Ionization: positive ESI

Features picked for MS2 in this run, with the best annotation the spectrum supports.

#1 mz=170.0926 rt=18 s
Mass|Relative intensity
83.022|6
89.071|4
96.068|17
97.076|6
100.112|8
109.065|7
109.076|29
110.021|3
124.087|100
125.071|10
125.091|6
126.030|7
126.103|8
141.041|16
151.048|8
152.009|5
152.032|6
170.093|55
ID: C7H11N3O2, [M+H]+: 1-Methyl-L-histidine or an isomer (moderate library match). Cn1cnc(CC(N)C(=O)O)c1 The spectrum does not separate it from 3-methylhistidine (Cn1cncc1CC(N)C(=O)O).
Peak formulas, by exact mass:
89.071 = C3H9N2O+
97.076 = C5H9N2+
109.076 = C6H9N2+
124.087 = C6H10N3+
125.071 = C6H9N2O+
170.093 = C7H12N3O2+ precursor

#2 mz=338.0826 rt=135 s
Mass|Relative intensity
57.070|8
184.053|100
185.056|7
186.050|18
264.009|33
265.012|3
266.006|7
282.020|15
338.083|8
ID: C13H21ClNO5S+; most likely C13H20ClNO5S as [M+H]+. No structure assigned. Confidence 0.99.
Peak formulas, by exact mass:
57.070 = C4H9+
184.053 = C9H11ClNO+
186.050 = C12H10S+•
264.009 = C9H11ClNO4S+
282.020 = C9H13ClNO5S+
338.083 = C13H21ClNO5S+ precursor

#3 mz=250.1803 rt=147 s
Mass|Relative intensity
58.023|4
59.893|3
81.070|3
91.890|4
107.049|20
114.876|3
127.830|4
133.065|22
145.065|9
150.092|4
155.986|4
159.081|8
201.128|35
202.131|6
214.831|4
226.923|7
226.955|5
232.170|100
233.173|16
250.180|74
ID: Neutral formula C15H23NO2 ([M+H]+); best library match N,O-Didesvenlafaxine, SMILES CNCC(c1ccc(O)cc1)C1(O)CCCCC1.
Peak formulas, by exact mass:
81.070 = C6H9+
107.049 = C7H7O+
133.065 = C9H9O+
150.092 = C9H12NO+
201.128 = C14H17O+
232.170 = C15H22NO+
250.180 = C15H24NO2+ precursor

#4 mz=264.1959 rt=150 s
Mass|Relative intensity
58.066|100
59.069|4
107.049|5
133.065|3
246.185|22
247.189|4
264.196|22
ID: Level 2: Desvenlafaxine | C16H25NO2 | [M+H]+ | c1cc(O)ccc1C(CN(C)C)C1(O)CCCCC1.
Peak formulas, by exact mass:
58.066 = C3H8N+ dimethyliminium
107.049 = C7H7O+
133.065 = C9H9O+
246.185 = C16H24NO+
264.196 = C16H26NO2+ precursor

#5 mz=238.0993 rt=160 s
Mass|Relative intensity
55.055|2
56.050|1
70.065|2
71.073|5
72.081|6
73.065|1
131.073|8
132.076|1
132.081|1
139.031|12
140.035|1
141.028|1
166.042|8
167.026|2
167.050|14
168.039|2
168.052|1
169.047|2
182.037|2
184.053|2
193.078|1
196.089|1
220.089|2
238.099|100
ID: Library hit: Radafaxine; C13H18ClNO2; [M+H-H2O]+; CC1NC(C)(C)COC1(O)c1cccc(Cl)c1.
Peak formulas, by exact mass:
55.055 = C4H7+
56.050 = C3H6N+
70.065 = C4H8N+
72.081 = C4H10N+
131.073 = C9H9N+•
132.081 = C9H10N+
139.031 = C8H8Cl+
166.042 = C9H9ClN+
167.026 = C9H8ClO+
167.050 = C9H10ClN+•
182.037 = C9H9ClNO+
184.053 = C9H11ClNO+
193.078 = C12H14Cl+
220.089 = C13H15ClN+
238.099 = C13H17ClNO+ precursor
